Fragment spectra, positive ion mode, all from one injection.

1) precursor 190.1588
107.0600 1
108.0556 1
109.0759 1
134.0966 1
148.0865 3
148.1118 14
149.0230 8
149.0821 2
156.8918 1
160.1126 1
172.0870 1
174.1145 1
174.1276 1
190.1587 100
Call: Ion formula C13H20N+; adduct and structure open. RT 533 s.
Fragment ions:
- m/z 134.0966 C9H12N+ (loss of C4H8)
- m/z 148.1118 C10H14N+ (loss of C3H6)
- m/z 160.1126 C11H14N+ (loss of C2H6)
- m/z 174.1276 C12H16N+ (loss of CH4)
- m/z 190.1587 C13H20N+ (precursor)
Chance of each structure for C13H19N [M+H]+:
- 3,3-dimethyl-6-propan-2-yl-1,2-dihydroindole, CC(C)c1ccc2c(c1)NCC2(C)C: 4%
- 2-methyl-8-propan-2-yl-1,2,3,4-tetrahydroquinoline, CC1CCc2cccc(C(C)C)c2N1: 4%
- 3,3-dimethyl-7-propan-2-yl-1,2-dihydroindole, CC(C)c1cccc2c1NCC2(C)C: 4%
- something else: 88%

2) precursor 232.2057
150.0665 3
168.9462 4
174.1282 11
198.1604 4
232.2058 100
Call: Ion formula C16H26N+; adduct and structure open. RT 538 s.
Fragment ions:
- m/z 174.1282 C12H16N+ (loss of C4H10)
- m/z 232.2058 C16H26N+ (precursor)

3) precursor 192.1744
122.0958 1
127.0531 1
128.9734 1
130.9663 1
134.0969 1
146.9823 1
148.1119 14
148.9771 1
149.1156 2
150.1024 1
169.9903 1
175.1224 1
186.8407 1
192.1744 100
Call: Ion formula C13H22N+; adduct and structure open. RT 544 s.
Fragment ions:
- m/z 122.0958 C8H12N+ (loss of C5H10)
- m/z 134.0969 C9H12N+ (loss of C4H10)
- m/z 148.1119 C10H14N+ (loss of C3H8)
- m/z 192.1744 C13H22N+ (precursor)

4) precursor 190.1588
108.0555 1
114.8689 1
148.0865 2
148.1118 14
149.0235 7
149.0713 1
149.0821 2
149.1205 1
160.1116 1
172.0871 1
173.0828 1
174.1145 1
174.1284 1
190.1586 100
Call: Ion formula C13H20N+; adduct and structure open. RT 545 s.
Fragment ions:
- m/z 148.1118 C10H14N+ (loss of C3H6)
- m/z 160.1116 C11H14N+ (loss of C2H6)
- m/z 174.1284 C12H16N+ (loss of CH4)
- m/z 190.1586 C13H20N+ (precursor)
Chance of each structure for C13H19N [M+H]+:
- 3,3-dimethyl-6-propan-2-yl-1,2-dihydroindole, CC(C)c1ccc2c(c1)NCC2(C)C: 4%
- 2-methyl-8-propan-2-yl-1,2,3,4-tetrahydroquinoline, CC1CCc2cccc(C(C)C)c2N1: 4%
- 3,3-dimethyl-7-propan-2-yl-1,2-dihydroindole, CC(C)c1cccc2c1NCC2(C)C: 4%
- something else: 88%

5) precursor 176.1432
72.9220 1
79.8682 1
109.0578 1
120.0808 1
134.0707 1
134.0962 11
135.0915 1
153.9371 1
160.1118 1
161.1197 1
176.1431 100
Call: Ion formula C12H18N+; adduct and structure open. RT 548 s.
Fragment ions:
- m/z 120.0808 C8H10N+ (loss of C4H8)
- m/z 134.0962 C9H12N+ (loss of C3H6)
- m/z 160.1118 C11H14N+ (loss of CH4)
- m/z 176.1431 C12H18N+ (precursor)

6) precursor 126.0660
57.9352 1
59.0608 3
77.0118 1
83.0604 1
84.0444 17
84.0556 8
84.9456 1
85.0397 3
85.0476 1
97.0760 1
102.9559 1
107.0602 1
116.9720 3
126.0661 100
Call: C5H8N3O+; most likely C5H7N3O as [M+H]+. No structure assigned. RT 559 s.
Fragment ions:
- m/z 59.0608 C2H7N2+ (loss of C3HNO)
- m/z 83.0604 C4H7N2+ (loss of HNCO)
- m/z 84.0444 C4H6NO+ (loss of CH2N2)
- m/z 84.0556 C3H6N3+ (loss of C2H2O)
- m/z 85.0397 C3H5N2O+ (loss of C2H3N)
- m/z 126.0661 C5H8N3O+ (precursor)
Chance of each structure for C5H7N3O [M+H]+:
- 2-amino-4-hydroxy-6-methylpyrimidine, Cc1cc(O)nc(N)n1: 48%
- something else: 52%

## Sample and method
Instrument: Q Exactive
Study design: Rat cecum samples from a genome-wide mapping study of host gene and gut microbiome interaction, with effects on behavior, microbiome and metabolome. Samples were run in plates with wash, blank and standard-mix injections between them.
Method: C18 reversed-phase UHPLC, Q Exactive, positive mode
Run type: blank
Study: SEED - Rat Cecum
Repository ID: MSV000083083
